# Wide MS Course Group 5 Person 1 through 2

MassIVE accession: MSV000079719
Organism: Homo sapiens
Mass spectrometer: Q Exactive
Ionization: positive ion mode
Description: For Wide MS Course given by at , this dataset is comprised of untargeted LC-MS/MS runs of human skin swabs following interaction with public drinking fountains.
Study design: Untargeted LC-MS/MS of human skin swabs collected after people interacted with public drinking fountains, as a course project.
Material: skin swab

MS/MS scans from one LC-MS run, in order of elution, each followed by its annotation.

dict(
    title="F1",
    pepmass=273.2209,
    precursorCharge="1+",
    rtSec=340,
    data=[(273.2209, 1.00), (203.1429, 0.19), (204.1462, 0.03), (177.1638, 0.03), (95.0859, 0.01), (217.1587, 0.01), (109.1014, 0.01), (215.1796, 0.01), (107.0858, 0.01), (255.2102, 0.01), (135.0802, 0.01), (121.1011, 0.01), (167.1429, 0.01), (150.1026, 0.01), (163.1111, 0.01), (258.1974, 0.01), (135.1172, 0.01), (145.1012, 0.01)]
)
C19H29O+; most likely C19H28O as [M+H]+. No structure assigned. Estimated probability 0.92.
Peak formulas, by exact mass: 273.2209 C19H29O+ (precursor); 255.2102 C19H27+ (H2O lost); 217.1587 C15H21O+ (C4H8 lost); 215.1796 C16H23+ (C3H6O lost); 203.1429 C14H19O+ (C5H10 lost); 177.1638 C13H21+ (C6H8O lost); 167.1429 C11H19O+; 109.1014 C8H13+; 107.0858 C8H11+; 95.0859 C7H11+

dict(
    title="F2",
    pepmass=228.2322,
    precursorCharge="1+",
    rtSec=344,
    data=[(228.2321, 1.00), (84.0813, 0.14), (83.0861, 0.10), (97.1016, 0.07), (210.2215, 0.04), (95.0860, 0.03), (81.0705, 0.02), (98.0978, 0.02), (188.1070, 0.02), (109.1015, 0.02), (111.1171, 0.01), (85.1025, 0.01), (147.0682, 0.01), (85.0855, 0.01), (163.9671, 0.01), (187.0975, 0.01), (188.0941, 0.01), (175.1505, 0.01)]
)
C14H30NO+; most likely C14H29NO as [M+H]+. No structure assigned. Estimated probability 0.98.
Structure candidates for C14H29NO [M+H]+, most likely first: N-tetradecylidenehydroxylamine, CCCCCCCCCCCCCC=NO: 19%; other: 81%
Peak formulas, by exact mass: 228.2321 C14H30NO+ (precursor); 210.2215 C14H28N+ (H2O lost); 111.1171 C8H15+; 109.1015 C8H13+; 97.1016 C7H13+; 95.0860 C7H11+; 84.0813 C5H10N+; 83.0861 C6H11+; 81.0705 C6H9+

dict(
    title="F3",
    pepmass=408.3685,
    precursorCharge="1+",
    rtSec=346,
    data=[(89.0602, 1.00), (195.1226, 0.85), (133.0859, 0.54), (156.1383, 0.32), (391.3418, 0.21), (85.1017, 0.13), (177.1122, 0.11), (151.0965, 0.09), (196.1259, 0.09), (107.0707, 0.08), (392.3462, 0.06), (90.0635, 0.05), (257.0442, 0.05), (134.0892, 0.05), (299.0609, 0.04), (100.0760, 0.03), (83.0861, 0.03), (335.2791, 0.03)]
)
Ion formula C22H50NO5+; adduct and structure open. Likely class: Organooxygen compounds. Estimated probability 0.99.
Peak formulas, by exact mass: 391.3418 C22H47O5+ (NH3 lost); 195.1226 C8H19O5+; 156.1383 C9H18NO+; 151.0965 C6H15O4+; 107.0707 C4H11O3+; 85.1017 C6H13+

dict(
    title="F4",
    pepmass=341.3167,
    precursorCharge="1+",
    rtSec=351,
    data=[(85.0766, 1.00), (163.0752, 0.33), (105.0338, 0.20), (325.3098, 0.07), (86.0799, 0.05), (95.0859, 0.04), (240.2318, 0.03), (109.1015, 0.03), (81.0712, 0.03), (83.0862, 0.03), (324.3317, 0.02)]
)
C20H41N2O2+; most likely C20H40N2O2 as [M+H]+. No structure assigned. Estimated probability 0.92.
Structure candidates for C20H40N2O2 [M+H]+, most likely first: CCCCCCCCCCCCCCCC(=O)NCCCC(N)=O (in silico): 16%; other: 84%
Peak formulas, by exact mass: 105.0338 C7H5O+; 85.0766 C4H9N2+

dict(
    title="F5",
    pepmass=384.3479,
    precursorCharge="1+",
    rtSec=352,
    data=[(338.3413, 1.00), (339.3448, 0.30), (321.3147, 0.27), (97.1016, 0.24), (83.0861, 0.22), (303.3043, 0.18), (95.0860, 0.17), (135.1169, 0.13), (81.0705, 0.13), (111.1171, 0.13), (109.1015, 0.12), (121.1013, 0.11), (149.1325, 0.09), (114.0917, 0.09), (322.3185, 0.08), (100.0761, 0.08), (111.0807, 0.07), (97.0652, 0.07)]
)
C23H46NO3+; most likely C23H45NO3 as [M+H]+. No structure assigned. Estimated probability 0.96.
Structure candidates for C23H45NO3 [M+H]+, most likely first: 23-amino-23-oxotricosanoic acid, NC(=O)CCCCCCCCCCCCCCCCCCCCCC(=O)O: 9%; 2-amino-8-oxotricosanoic acid, CCCCCCCCCCCCCCCC(=O)CCCCCC(N)C(=O)O: 5%; other: 86%
Peak formulas, by exact mass: 338.3413 C22H44NO+ (CH2O2 lost); 321.3147 C22H41O+ (CH5NO2 lost); 303.3043 C22H39+ (CH7NO3 lost); 149.1325 C11H17+; 135.1169 C10H15+; 114.0917 C6H12NO+; 111.1171 C8H15+; 111.0807 C7H11O+; 109.1015 C8H13+; 100.0761 C5H10NO+; 97.1016 C7H13+; 97.0652 C6H9O+; 95.0860 C7H11+; 83.0861 C6H11+; 81.0705 C6H9+

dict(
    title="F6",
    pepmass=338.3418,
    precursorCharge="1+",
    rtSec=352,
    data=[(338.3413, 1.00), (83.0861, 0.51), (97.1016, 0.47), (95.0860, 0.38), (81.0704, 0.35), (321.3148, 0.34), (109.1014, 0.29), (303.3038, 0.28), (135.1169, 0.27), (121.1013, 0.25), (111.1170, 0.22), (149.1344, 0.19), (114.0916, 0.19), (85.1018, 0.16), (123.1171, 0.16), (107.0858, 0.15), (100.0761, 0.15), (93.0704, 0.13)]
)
Ion formula C22H44NO+; adduct and structure open. Likely class: Fatty Acyls. Estimated probability 1.00.
Peak formulas, by exact mass: 338.3413 C22H44NO+ (precursor); 321.3148 C22H41O+ (NH3 lost); 303.3038 C22H39+ (H2O + NH3 lost); 135.1169 C10H15+; 123.1171 C9H15+; 114.0916 C6H12NO+; 111.1170 C8H15+; 109.1014 C8H13+; 107.0858 C8H11+; 100.0761 C5H10NO+; 97.1016 C7H13+; 95.0860 C7H11+; 93.0704 C7H9+; 85.1018 C6H13+; 83.0861 C6H11+; 81.0704 C6H9+

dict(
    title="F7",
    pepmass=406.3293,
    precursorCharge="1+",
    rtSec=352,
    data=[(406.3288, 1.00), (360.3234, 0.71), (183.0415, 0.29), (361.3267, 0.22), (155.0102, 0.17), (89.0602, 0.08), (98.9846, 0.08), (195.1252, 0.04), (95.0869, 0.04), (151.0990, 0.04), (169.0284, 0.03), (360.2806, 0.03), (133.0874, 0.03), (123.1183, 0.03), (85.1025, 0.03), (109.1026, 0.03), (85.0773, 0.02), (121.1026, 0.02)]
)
C23H45NNaO3+; most likely C23H45NO3 as [M+Na]+. No structure assigned. Another ion of the same compound would help confirm this. Estimated probability 0.90.
Peak formulas, by exact mass: 406.3288 C23H45NNaO3+ (precursor); 360.3234 C22H43NNaO+ (CH2O2 lost)

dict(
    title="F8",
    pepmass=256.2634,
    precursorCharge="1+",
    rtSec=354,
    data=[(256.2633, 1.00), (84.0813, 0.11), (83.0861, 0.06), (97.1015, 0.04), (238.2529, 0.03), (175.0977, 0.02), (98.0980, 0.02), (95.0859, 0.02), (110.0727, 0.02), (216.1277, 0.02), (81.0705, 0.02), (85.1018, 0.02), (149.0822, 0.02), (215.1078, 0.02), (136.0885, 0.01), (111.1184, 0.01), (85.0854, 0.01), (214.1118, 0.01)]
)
C16H34NO+; most likely C16H33NO as [M+H]+. No structure assigned. Estimated probability 0.89.
Peak formulas, by exact mass: 256.2633 C16H34NO+ (precursor); 238.2529 C16H32N+ (H2O lost); 97.1015 C7H13+; 95.0859 C7H11+; 85.1018 C6H13+; 84.0813 C5H10N+; 83.0861 C6H11+; 81.0705 C6H9+
